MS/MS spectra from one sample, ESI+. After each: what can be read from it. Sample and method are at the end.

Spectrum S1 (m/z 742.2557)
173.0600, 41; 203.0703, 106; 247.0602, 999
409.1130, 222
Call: C33H44NO18+; most likely C33H40O18 as [M+NH4]+. No structure assigned. Confidence 1.00. tR 276 s.
Annotated peaks: 173.0600 = C11H9O2+ | 203.0703 = C12H11O3+ | 247.0602 = C13H11O5+ | 409.1130 = C19H21O10+
Structure candidates for C33H40O18 [M+NH4]+, most likely first: COc1cc(C2c3cc4c(c(OC5OC(CO)C(O)C(O)C5O)c3CC3COC(=O)C32)OCO4)cc(OC)c1OC1OC(CO)C(O)C(O)C1O (in silico) 0.06 | COc1cc(C2c3cc4c(c(OC5OC(COC6OC(CO)C(O)C(O)C6O)C(O)C(O)C5O)c3CC3COC(=O)C32)OCO4)cc(OC)c1O (in silico) 0.05 | not listed 0.89

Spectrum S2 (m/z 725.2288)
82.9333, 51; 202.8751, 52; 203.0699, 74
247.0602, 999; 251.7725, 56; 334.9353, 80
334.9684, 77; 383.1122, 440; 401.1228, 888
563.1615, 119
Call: C33H41O18+; most likely C33H40O18 as [M+H]+. No structure assigned. Confidence 0.84. tR 278 s.
Annotated peaks: 203.0699 = C12H11O3+ | 247.0602 = C13H11O5+ | 334.9353 = C5H3O17+ | 383.1122 = C21H19O7+ | 401.1228 = C21H21O8+ | 563.1615 = C23H31O16+
Structure candidates for C33H40O18 [M+H]+, most likely first: sinolignan B, COc1cc(C2c3cc4c(cc3C(OC3OC(COC5OC(CO)C(O)C(O)C5O)C(O)C(O)C3O)C3COC(=O)C23)OCO4)cc(OC)c1O 0.05 | COc1cc(C2c3cc4c(c(OC5OC(COC6OC(CO)C(O)C(O)C6O)C(O)C(O)C5O)c3CC3COC(=O)C32)OCO4)cc(OC)c1O (in silico) 0.03 | COc1cc(C2c3cc4c(c(OC5OC(CO)C(O)C(O)C5O)c3CC3COC(=O)C32)OCO4)cc(OC)c1OC1OC(CO)C(O)C(O)C1O (in silico) 0.03 | not listed 0.89

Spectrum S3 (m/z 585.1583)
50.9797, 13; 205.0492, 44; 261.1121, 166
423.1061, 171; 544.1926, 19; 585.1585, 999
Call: Ion formula C27H30NaO13+; adduct and structure open. Confidence 0.98. tR 280 s.
Annotated peaks: 205.0492 = C11H9O4+ | 261.1121 = C15H17O4+ | 423.1061 = C21H20NaO8+ | 585.1585 = C27H30NaO13+ precursor

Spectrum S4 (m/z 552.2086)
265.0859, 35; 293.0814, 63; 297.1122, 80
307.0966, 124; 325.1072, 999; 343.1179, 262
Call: C26H34NO12+; most likely C26H30O12 as [M+NH4]+. No structure assigned. Confidence 0.99. tR 275 s.
Annotated peaks: 293.0814 = C18H13O4+ | 297.1122 = C18H17O4+ | 325.1072 = C19H17O5+ | 343.1179 = C19H19O6+
Structure candidates for C26H30O12 [M+NH4]+, most likely first: COc1cc(C2Oc3c(OC)cc(C=CC(=O)OC4OC(CO)C(O)C(O)C4O)cc3C2CO)ccc1O (in silico) 0.06 | Aegineoside, COc1cc(C2Oc3c(OC)cc(C=CC(=O)O)cc3C2CO)ccc1OC1OC(CO)C(O)C(O)C1O 0.04 | not listed 0.90

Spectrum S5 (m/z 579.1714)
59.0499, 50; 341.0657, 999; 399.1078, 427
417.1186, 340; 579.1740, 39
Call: C27H31O14+; most likely C27H30O14 as [M+H]+. No structure assigned. Confidence 0.98. tR 273 s.
Annotated peaks: 59.0499 = C3H7O+ | 341.0657 = C18H13O7+ | 399.1078 = C21H19O8+ | 417.1186 = C21H21O9+ | 579.1740 = C27H31O14+ precursor

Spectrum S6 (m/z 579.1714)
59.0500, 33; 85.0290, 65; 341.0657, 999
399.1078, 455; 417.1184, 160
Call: C27H31O14+; most likely C27H30O14 as [M+H]+. No structure assigned. Confidence 0.98. tR 279 s.
Annotated peaks: 85.0290 = C4H5O2+ | 341.0657 = C18H13O7+ | 399.1078 = C21H19O8+ | 417.1184 = C21H21O9+

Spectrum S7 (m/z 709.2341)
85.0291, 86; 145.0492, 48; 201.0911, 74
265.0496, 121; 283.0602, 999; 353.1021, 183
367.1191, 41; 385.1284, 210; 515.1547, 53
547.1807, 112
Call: C33H41O17+; most likely C33H40O17 as [M+H]+. No structure assigned. Confidence 0.89. tR 275 s.
Annotated peaks: 85.0291 = C4H5O2+ | 145.0492 = C6H9O4+ | 201.0911 = C13H13O2+ | 265.0496 = C16H9O4+ | 283.0602 = C16H11O5+ | 353.1021 = C20H17O6+ | 367.1191 = C21H19O6+ | 385.1284 = C21H21O7+ | 515.1547 = C26H27O11+ | 547.1807 = C27H31O12+

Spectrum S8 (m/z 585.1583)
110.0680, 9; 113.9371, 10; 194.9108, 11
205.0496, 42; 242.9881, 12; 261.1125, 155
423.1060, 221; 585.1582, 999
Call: Ion formula C27H30NaO13+; adduct and structure open. Confidence 0.98. tR 281 s.
Annotated peaks: 205.0496 = C11H9O4+ | 261.1125 = C15H17O4+ | 423.1060 = C21H20NaO8+ | 585.1582 = C27H30NaO13+ precursor

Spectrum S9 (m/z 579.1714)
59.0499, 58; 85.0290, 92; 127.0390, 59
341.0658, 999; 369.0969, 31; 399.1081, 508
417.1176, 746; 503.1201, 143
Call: C27H31O14+; most likely C27H30O14 as [M+H]+. No structure assigned. Confidence 0.98. tR 281 s.
Annotated peaks: 59.0499 = C3H7O+ | 85.0290 = C4H5O2+ | 127.0390 = C6H7O3+ | 341.0658 = C18H13O7+ | 399.1081 = C21H19O8+ | 417.1176 = C21H21O9+ | 503.1201 = C24H23O12+

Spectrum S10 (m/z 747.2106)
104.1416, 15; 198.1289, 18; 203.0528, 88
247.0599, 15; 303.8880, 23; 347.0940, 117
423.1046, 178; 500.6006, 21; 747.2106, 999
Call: Ion formula C33H40NaO18+; adduct and structure open. Confidence 0.99. tR 277 s.
Annotated peaks: 203.0528 = C6H12NaO6+ | 247.0599 = C13H11O5+ | 347.0940 = C12H20NaO10+ | 423.1046 = C21H20NaO8+ | 747.2106 = C33H40NaO18+ precursor

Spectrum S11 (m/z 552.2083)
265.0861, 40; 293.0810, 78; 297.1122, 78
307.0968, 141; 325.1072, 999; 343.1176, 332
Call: C26H34NO12+; most likely C26H30O12 as [M+NH4]+. No structure assigned. Confidence 0.99. tR 276 s.
Annotated peaks: 265.0861 = C17H13O3+ | 293.0810 = C18H13O4+ | 297.1122 = C18H17O4+ | 325.1072 = C19H17O5+ | 343.1176 = C19H19O6+
Structure candidates for C26H30O12 [M+NH4]+, most likely first: COc1cc(C2Oc3c(OC)cc(C=CC(=O)OC4OC(CO)C(O)C(O)C4O)cc3C2CO)ccc1O (in silico) 0.06 | Aegineoside, COc1cc(C2Oc3c(OC)cc(C=CC(=O)O)cc3C2CO)ccc1OC1OC(CO)C(O)C(O)C1O 0.04 | not listed 0.90

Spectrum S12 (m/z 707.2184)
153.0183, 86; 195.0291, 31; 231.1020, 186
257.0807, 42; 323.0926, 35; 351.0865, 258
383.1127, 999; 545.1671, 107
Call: C33H39O17+; most likely C33H38O17 as [M+H]+. No structure assigned. Confidence 0.80. tR 273 s.
Annotated peaks: 153.0183 = C7H5O4+ | 231.1020 = C14H15O3+ | 257.0807 = C15H13O4+ | 351.0865 = C20H15O6+ | 383.1127 = C21H19O7+ | 545.1671 = C27H29O12+

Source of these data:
Organism: Podophyllum peltatum
Acquired on: Orbitrap Fusion
Setting: botanical garden, adult live plants
Material: stem
Project: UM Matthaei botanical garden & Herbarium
